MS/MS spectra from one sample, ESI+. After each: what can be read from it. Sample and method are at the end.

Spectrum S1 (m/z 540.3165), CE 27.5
(231.138 398) [C15H19O2+] (203.143 189) [C14H19O+] (191.106 185) [C12H15O2+] (173.096 267) [C12H13O+] (145.101 1000) [C11H13+] (131.085 180) [C10H11+] (119.086 189) [C9H11+] (105.070 390) [C8H9+] (95.050 581) [C6H7O+] (91.055 167) [C7H7+]
Which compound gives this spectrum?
C28H46NO9+; most likely C28H42O9 as [M+NH4]+. No structure assigned.

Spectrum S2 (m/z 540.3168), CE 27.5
(231.137 552) [C15H19O2+] (185.132 346) [C14H17+] (173.096 1000) [C12H13O+] (145.101 734) [C11H13+] (143.085 490) [C11H11+] (131.086 509) [C10H11+] (129.070 365) [C10H9+] (117.070 658) [C9H9+] (105.070 726) [C8H9+] (91.054 363) [C7H7+]
Best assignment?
Level 3: related to the [M+NH4]+ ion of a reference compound, CC(=O)OC1C(OC(=O)C(C)C)C2(C)OC3(CCC2(C)C2CCCC4(CO4)C12C)COC(=O)C3, with +C2H4O (+44.0262 Da). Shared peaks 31, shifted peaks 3. So [M+NH4]+ of C28H42O9. The link is tentative.

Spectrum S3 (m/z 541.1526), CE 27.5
(541.151 1000) [precursor] (498.165 17) (497.162 449) [C21H30NaO12+ (CO2 lost)] (455.152 46) [C19H28NaO11+ (C3H2O3 lost)] (403.083 22) (365.117 16) (359.097 18) [C15H19O10+ (C7H11NaO4 lost)]
Best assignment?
C22H30NaO14+; most likely C22H30O14 as [M+Na]+. No structure assigned.
Structure candidates for C22H30O14 [M+Na]+, most likely first: O=C(O)CC(=O)OCC1OC(OCC2OC(OCc3ccccc3)C(O)C(O)C2O)C(O)C(O)C1O (in silico) (14%); other (86%)

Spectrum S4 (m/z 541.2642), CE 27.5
(293.211 1000) [C18H29O3+] (275.200 967) [C18H27O2+] (163.038 411) [C9H7O3+] (149.096 344) [C10H13O+] (121.101 459) [C9H13+] (119.086 263) [C9H11+] (107.086 296) [C8H11+] (93.070 349) [C7H9+] (85.029 333) [C4H5O2+] (81.070 317) [C6H9+]
Identity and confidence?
The ion is C27H41O11+.

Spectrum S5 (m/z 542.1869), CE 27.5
(343.102 72) [C15H19O9+ (C9H13NO4 lost)] (325.092 58) [C15H17O8+] (199.060 72) [C9H11O5+] (181.049 1000) [C9H9O4+] (171.065 42) [C8H11O4+] (140.047 58) (85.029 35) (81.034 39)
Best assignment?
C24H32NO13+; most likely C24H28O13 as [M+NH4]+. No structure assigned. Likely class: Tannins.

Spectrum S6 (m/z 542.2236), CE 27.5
(542.228 144) [precursor] (325.128 140) [C16H21O7+] (245.102 209) [C11H17O6+] (199.097 155) [C10H15O4+] (147.044 254) [C9H7O2+] (101.060 179) [C5H9O2+] (99.045 760) [C5H7O2+] (83.050 1000) [C5H7O+] (71.050 135) [C4H7O+] (55.055 298) [C4H7+]
Identity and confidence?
C25H36NO12+; most likely C25H32O12 as [M+NH4]+. No structure assigned.

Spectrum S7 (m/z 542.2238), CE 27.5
(245.102 234) [C11H17O6+] (199.096 165) [C10H15O4+] (147.044 274) [C9H7O2+] (109.029 148) [C6H5O2+] (101.060 162) [C5H9O2+] (99.044 788) [C5H7O2+] (83.050 1000) [C5H7O+] (81.034 155) [C5H5O+] (71.050 160) [C4H7O+] (55.055 361) [C4H7+]
Identity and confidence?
C25H36NO12+; most likely C25H32O12 as [M+NH4]+. No structure assigned.

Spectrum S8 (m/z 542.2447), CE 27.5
(145.122 1000) [C8H17O2+] (127.112 312) [C8H15O+] (127.039 373) [C6H7O3+] (109.029 186) [C6H5O2+] (105.019 217) [C3H5O4+] (99.081 285) [C6H11O+] (97.029 241) [C5H5O2+] (85.029 390) [C4H5O2+] (71.086 216) [C5H11+] (69.034 198) [C4H5O+]
Identity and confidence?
C22H40NO14+; most likely C22H36O14 as [M+NH4]+. No structure assigned.

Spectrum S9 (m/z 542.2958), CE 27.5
(231.138 534) [C15H19O2+] (185.132 356) [C14H17+] (173.096 1000) [C12H13O+] (145.101 854) [C11H13+] (143.086 547) [C11H11+] (131.086 487) [C10H11+] (129.070 435) [C10H9+] (117.070 627) [C9H9+] (105.070 673) [C8H9+] (91.055 457) [C7H7+]
What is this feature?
C27H44NO10+; most likely C27H40O10 as [M+NH4]+. No structure assigned. Likely class: Prenol lipids.

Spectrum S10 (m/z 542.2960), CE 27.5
(231.138 639) [C15H19O2+] (185.132 380) [C14H17+] (173.096 709) [C12H13O+] (145.101 1000) [C11H13+] (143.086 443) [C11H11+] (131.086 375) [C10H11+] (129.070 392) [C10H9+] (117.070 444) [C9H9+] (105.070 627) [C8H9+] (91.055 345) [C7H7+]
What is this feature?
C27H44NO10+; most likely C27H40O10 as [M+NH4]+. No structure assigned. Likely class: Prenol lipids.

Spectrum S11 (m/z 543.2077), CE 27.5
(171.065 1000) [C8H11O4+] (151.075 208) [C9H11O2+] (127.039 136) [C6H7O3+] (111.044 281) [C6H7O2+] (109.029 153) [C6H5O2+] (91.055 126) [C7H7+] (85.029 462) [C4H5O2+] (83.050 785) [C5H7O+] (81.034 124) [C5H5O+] (55.055 121) [C4H7+]
What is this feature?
The ion is C25H35O13+.

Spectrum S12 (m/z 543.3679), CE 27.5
(543.368 1000) [precursor] (525.357 196) [C33H49O5+ (H2O lost)] (131.086 205) [C10H11+] (119.086 181) [C9H11+] (105.070 217) [C8H9+] (93.070 190) [C7H9+] (91.055 244) [C7H7+] (81.071 278) [C6H9+] (79.055 221) [C6H7+] (67.055 297) [C5H7+]
Best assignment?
The ion is C33H51O6+.

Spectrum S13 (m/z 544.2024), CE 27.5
(313.091 85) (295.081 75) [C14H15O7+] (179.070 128) [C10H11O3+] (169.050 150) [C8H9O4+] (151.039 1000) [C8H7O3+] (147.044 138) [C9H7O2+] (137.060 330) [C8H9O2+] (119.049 66) [C8H7O+] (109.029 40) [C6H5O2+] (81.034 50) [C5H5O+]
Best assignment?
C24H34NO13+; most likely C24H30O13 as [M+NH4]+. No structure assigned. Likely class: Tannins.
Structure candidates for C24H30O13 [M+NH4]+, most likely first: COc1cc(C(=O)OCC2OC(Oc3ccc(C(O)C(O)CO)cc3OC)C(O)C(O)C2O)ccc1O (in silico) (13%); COc1cc(C(=O)OCC2OC(OC(CO)C(O)c3ccc(O)c(OC)c3)C(O)C(O)C2O)ccc1O (in silico) (8%); COc1cc(C(=O)OCC2OC(OCC(O)C(O)c3ccc(O)c(OC)c3)C(O)C(O)C2O)ccc1O (5%); COc1cc(C(=O)OCC2OC(OC34CC5C6(O)CC3(C)OC(O6)C54CO)C(O)C(O)C2O)ccc1O (3%); other (71%)

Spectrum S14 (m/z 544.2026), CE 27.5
(313.092 71) [C14H17O8+] (295.081 80) [C14H15O7+] (169.049 141) [C8H9O4+] (151.039 1000) [C8H7O3+] (125.060 33) (81.034 48) [C5H5O+] (70.066 83)
What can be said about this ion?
C24H34NO13+; most likely C24H30O13 as [M+NH4]+. No structure assigned. Likely class: Tannins.
Structure candidates for C24H30O13 [M+NH4]+, most likely first: COc1cc(C(=O)OCC2OC(Oc3ccc(C(O)C(O)CO)cc3OC)C(O)C(O)C2O)ccc1O (in silico) (13%); COc1cc(C(=O)OCC2OC(OC(CO)C(O)c3ccc(O)c(OC)c3)C(O)C(O)C2O)ccc1O (in silico) (8%); COc1cc(C(=O)OCC2OC(OCC(O)C(O)c3ccc(O)c(OC)c3)C(O)C(O)C2O)ccc1O (5%); COc1cc(C(=O)OCC2OC(OC34CC5C6(O)CC3(C)OC(O6)C54CO)C(O)C(O)C2O)ccc1O (3%); other (71%)

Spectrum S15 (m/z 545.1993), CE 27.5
(545.199 1000) [precursor] (527.186 14) (484.201 15) (483.198 241) [C25H32NaO8+ (CH2O3 lost)] (401.157 21) [C20H26NaO7+ (C6H8O4 lost)] (348.119 19) (343.174 18) [C15H28NaO7+] (286.117 24) (159.042 21) [C8H8NaO2+] (147.044 12) [C9H7O2+]
Which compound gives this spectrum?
C26H34NaO11+; most likely C26H34O11 as [M+Na]+. No structure assigned.

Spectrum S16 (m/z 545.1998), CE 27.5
(545.199 1000) [precursor] (527.190 11) [C26H32NaO10+ (H2O lost)] (485.178 23) [C24H30NaO9+ (C2H4O2 lost)] (483.198 61) [C25H32NaO8+ (CH2O3 lost)] (401.158 17) [C20H26NaO7+ (C6H8O4 lost)] (346.101 9) (204.076 68) [C10H13NaO3+•] (185.058 21) [C10H10NaO2+] (185.042 15) [C6H10NaO5+] (137.060 8) [C8H9O2+]
What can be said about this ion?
C26H34NaO11+; most likely C26H34O11 as [M+Na]+. No structure assigned.

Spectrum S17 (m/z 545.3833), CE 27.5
(545.383 1000) [precursor] (211.133 460) [C12H19O3+] (105.070 450) [C8H9+] (95.086 476) [C7H11+] (93.070 738) [C7H9+] (91.055 669) [C7H7+] (81.070 800) [C6H9+] (81.034 456) [C5H5O+] (79.055 699) [C6H7+] (67.055 857) [C5H7+]
Annotation?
The ion is C33H53O6+.

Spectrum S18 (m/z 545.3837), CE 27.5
(545.383 943) [precursor] (527.373 680) [C33H51O5+ (H2O lost)] (119.086 450) [C9H11+] (105.070 506) [C8H9+] (95.086 656) [C7H11+] (93.070 710) [C7H9+] (91.055 569) [C7H7+] (81.071 1000) [C6H9+] (79.055 621) [C6H7+] (67.055 960) [C5H7+]
What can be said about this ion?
The ion is C33H53O6+.

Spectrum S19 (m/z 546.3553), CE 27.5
(184.073 1000) [C5H15NO4P+] (125.000 212) [C2H6O4P+] (104.107 41) [C5H14NO+] (98.984 32) (86.097 317) [C5H12N+] (71.074 40) (60.082 68) [C3H10N+]
Identity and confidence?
[M+H]+ of LPC 20:3, C28H52NO7P (rule-based lipid annotation).

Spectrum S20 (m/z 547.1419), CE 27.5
(547.142 1000) [precursor] (383.094 78) [C15H20NaO10+ (C9H8O3 lost)] (365.084 97) [C15H18NaO9+ (C9H10O4 lost)] (350.085 10) [C13H18O11+•] (205.047 43) [C9H10NaO4+] (181.050 40) [C9H9O4+] (163.039 59) [C9H7O3+] (147.076 13) (130.050 27) (84.045 34)
What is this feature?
C24H28NaO13+; most likely C24H28O13 as [M+Na]+. No structure assigned. Likely class: Tannins.
Structure candidates for C24H28O13 [M+Na]+, most likely first: COc1cc(C(=O)OCC2OC(OC(=O)CCc3ccc(O)c(O)c3)C(O)C(O)C2O)cc(OC)c1O (in silico) (12%); 6'-O-Caffeoylcatalpol, O=C(C=Cc1ccc(O)c(O)c1)OCC1OC(OC2OC=CC3C(O)C4OC4(CO)C23)C(O)C(O)C1O (6%); COc1cc(C(=O)OCC2OC(Oc3ccc(CCC(=O)O)cc3O)C(O)C(O)C2O)cc(OC)c1O (in silico) (4%); other (78%)

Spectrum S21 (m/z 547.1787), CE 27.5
(547.178 1000) [precursor] (431.131 125) [C20H24NaO9+ (C5H8O3 lost)] (383.132 15) [C16H24NaO9+ (C9H8O3 lost)] (293.212 10) [C18H29O3+] (239.090 12) [C10H16NaO5+] (177.055 10) [C10H9O3+] (125.096 43) [C8H13O+] (79.055 10) [C6H7+] (55.055 9) [C4H7+] (55.019 10) [C3H3O+]
Best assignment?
C25H32NaO12+; most likely C25H32O12 as [M+Na]+. No structure assigned.

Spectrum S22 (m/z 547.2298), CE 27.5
(547.230 1000) [precursor] (347.125 885) [C20H20NaO4+] (239.091 78) (239.068 934) [C13H12NaO3+] (239.044 36) (103.063 33)
Which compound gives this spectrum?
The ion is C30H36NaO8+.

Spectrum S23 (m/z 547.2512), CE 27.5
(547.251 109) [precursor] (348.148 35) (347.146 1000) [C17H24NaO6+] (289.104 54) [C14H18NaO5+] (287.125 80) (223.094 505) [C10H16NaO4+]
What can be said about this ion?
C27H40NaO10+; most likely C27H40O10 as [M+Na]+. No structure assigned. Likely class: Prenol lipids.

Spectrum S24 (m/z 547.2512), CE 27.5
(547.250 77) [precursor] (347.146 1000) [C17H24NaO6+] (287.125 116) [C15H20NaO4+] (223.094 184) [C10H16NaO4+]
Best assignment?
C27H40NaO10+; most likely C27H40O10 as [M+Na]+. No structure assigned. Likely class: Prenol lipids.

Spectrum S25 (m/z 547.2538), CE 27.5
(191.143 141) [C13H19O+] (177.055 957) [C10H9O3+] (173.132 192) [C13H17+] (145.028 550) [C9H5O2+] (133.101 1000) [C10H13+] (117.034 224) [C8H5O+] (105.070 94) [C8H9+] (97.065 121) [C6H9O+] (95.086 142) [C7H11+] (89.039 77) [C7H5+]
Annotation?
The ion is C29H39O10+.

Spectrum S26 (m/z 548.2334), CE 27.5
(265.143 502) [C15H21O4+] (247.133 1000) [C15H19O3+] (229.122 835) [C15H17O2+] (219.138 286) [C14H19O2+] (127.039 284) [C6H7O3+] (123.044 429) [C7H7O2+] (119.086 268) [C9H11+] (109.029 276) [C6H5O2+] (95.050 251) [C6H7O+] (85.029 366) [C4H5O2+]
Annotation?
Ion formula probably C24H38NO13+.

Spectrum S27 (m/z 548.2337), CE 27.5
(265.143 488) [C15H21O4+] (247.133 1000) [C15H19O3+] (229.122 675) [C15H17O2+] (201.127 861) [C14H17O+] (183.117 570) [C14H15+] (145.101 735) [C11H13+] (143.085 631) [C11H11+] (131.086 735) [C10H11+] (127.039 532) [C6H7O3+] (85.029 737) [C4H5O2+]
What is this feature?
C24H38NO13+; most likely C24H34O13 as [M+NH4]+. No structure assigned. Likely class: Prenol lipids.

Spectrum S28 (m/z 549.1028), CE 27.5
(471.071 317) [C26H15O9+ (C2H6O3 lost)] (323.054 501) [C18H11O6+] (295.060 1000) [C17H11O5+] (277.049 457) [C17H9O4+] (267.065 237) [C16H11O4+] (249.054 901) [C16H9O3+] (221.060 496) [C15H9O2+] (209.044 620) [C10H9O5+] (149.023 927) [C8H5O3+] (121.029 235) [C7H5O2+]
Which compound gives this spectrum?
The ion is C28H21O12+.

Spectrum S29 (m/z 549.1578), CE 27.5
(549.157 1000) [precursor] (459.128 6) [C23H23O10+ (CH7NaO3 lost)] (335.074 11) [C14H16NaO8+] (237.074 13) [C10H14NaO5+] (207.065 8) [C11H11O4+] (175.037 25) [C8H8NaO3+] (147.044 7) [C9H7O2+] (137.059 7) [C8H9O2+]
What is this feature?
C24H30NaO13+; most likely C24H30O13 as [M+Na]+. No structure assigned.
Structure candidates for C24H30O13 [M+Na]+, most likely first: COc1cc(C(=O)OCC2OC(Oc3ccc(C(O)C(O)CO)cc3OC)C(O)C(O)C2O)ccc1O (in silico) (13%); COc1cc(C(=O)OCC2OC(OC34CC5C6(O)CC3(C)OC(O6)C54CO)C(O)C(O)C2O)ccc1O (3%); other (84%)

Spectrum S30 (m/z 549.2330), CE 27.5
(302.182 31) (301.180 1000) [C19H25O3+] (271.169 209) [C18H23O2+] (256.146 63)
What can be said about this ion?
Ion formula probably C28H37O11+.

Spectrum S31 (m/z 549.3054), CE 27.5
(231.138 998) [C15H19O2+] (213.127 549) [C15H17O+] (185.132 357) [C14H17+] (173.096 409) [C12H13O+] (157.101 316) [C12H13+] (145.101 663) [C11H13+] (143.085 402) [C11H11+] (105.070 285) [C8H9+] (83.050 1000) [C5H7O+] (55.055 500) [C4H7+]
Which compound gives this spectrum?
The ion is C30H45O9+. Likely class: Prenol lipids.

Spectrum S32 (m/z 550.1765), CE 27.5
(339.071 610) [C15H15O9+] (321.060 109) (291.050 119) [C14H11O7+] (279.050 123) [C13H11O7+] (203.034 499) [C11H7O4+] (195.065 476) [C10H11O4+] (163.039 983) [C9H7O3+] (153.054 1000) [C8H9O3+] (135.044 116) [C8H7O2+] (85.029 141) [C4H5O2+]
What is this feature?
The ion is C22H32NO15+.

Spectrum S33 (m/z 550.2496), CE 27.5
(135.117 1000) [C10H15+] (127.039 519) [C6H7O3+] (109.029 209) [C6H5O2+] (107.086 779) [C8H11+] (105.019 365) [C3H5O4+] (97.029 431) [C5H5O2+] (93.070 734) [C7H9+] (87.008 296) [C3H3O3+] (85.029 710) [C4H5O2+] (69.034 328) [C4H5O+]
Which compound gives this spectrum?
C24H40NO13+; most likely C24H36O13 as [M+NH4]+. No structure assigned. Likely class: Prenol lipids.

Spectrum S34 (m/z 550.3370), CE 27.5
(215.143 780) (175.111 729) [C12H15O+] (157.101 664) [C12H13+] (133.101 565) [C10H13+] (131.086 1000) [C10H11+] (119.086 594) [C9H11+] (117.070 503) [C9H9+] (105.070 730) [C8H9+] (91.055 654) [C7H7+] (83.050 620) [C5H7O+]
Annotation?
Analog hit: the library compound | CC(=O)OC1C(OC(=O)C(C)C)C2(C)OC3(CCC2(C)C2CCCC4(CO4)C12C)COC(=O)C3 | [M+NH4]+ | delta +54.0470 | +C4H6. 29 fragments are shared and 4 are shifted. Likely C30H44O8, observed as [M+NH4]+. The formula is firmer than the structure.

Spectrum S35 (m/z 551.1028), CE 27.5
(303.049 1000) [C15H11O7+] (229.049 43) [C13H9O4+] (153.018 46) [C7H5O4+] (127.039 94) [C6H7O3+] (109.029 62) [C6H5O2+] (97.029 44) [C5H5O2+] (87.008 58) [C3H3O3+] (85.029 125) [C4H5O2+] (81.034 92) [C5H5O+] (69.034 65) [C4H5O+]
Annotation?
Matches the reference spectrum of Quercetin 3-O-malonylglucoside. Formula C24H22O15, ion [M+H]+, structure c1(O)cc(O)c2c(=O)c(OC3OC(COC(=O)CC(=O)O)C(O)C(O)C3O)c(-c3ccc(O)c(O)c3)oc2c1. A positional isomer or stereoisomer could give the same spectrum. (Flavonoids).

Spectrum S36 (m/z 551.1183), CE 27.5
(323.055 466) [C18H11O6+] (295.060 705) [C17H11O5+] (255.065 336) [C15H11O4+] (249.054 398) [C16H9O3+] (221.059 339) [C15H9O2+] (211.060 1000) [C10H11O5+] (193.049 437) [C10H9O4+] (169.049 889) [C8H9O4+] (165.055 331) [C9H9O3+] (123.044 330) [C7H7O2+]
Which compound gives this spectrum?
C28H23O12+; most likely C28H22O12 as [M+H]+. No structure assigned.

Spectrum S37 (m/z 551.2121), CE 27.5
(325.091 49) [C15H17O8+] (181.049 35) (163.039 1000) [C9H7O3+] (145.028 109) [C9H5O2+] (135.044 146) [C8H7O2+] (117.034 66) [C8H5O+] (89.039 55) [C7H5+]
Annotation?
The ion is C27H35O12+.

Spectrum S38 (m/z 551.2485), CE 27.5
(304.198 39) (303.195 1000) [C19H27O3+] (179.070 39) (161.060 144) [C10H9O2+] (137.060 53) [C8H9O2+] (133.065 56) [C9H9O+]
Best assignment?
Ion formula probably C28H39O11+.
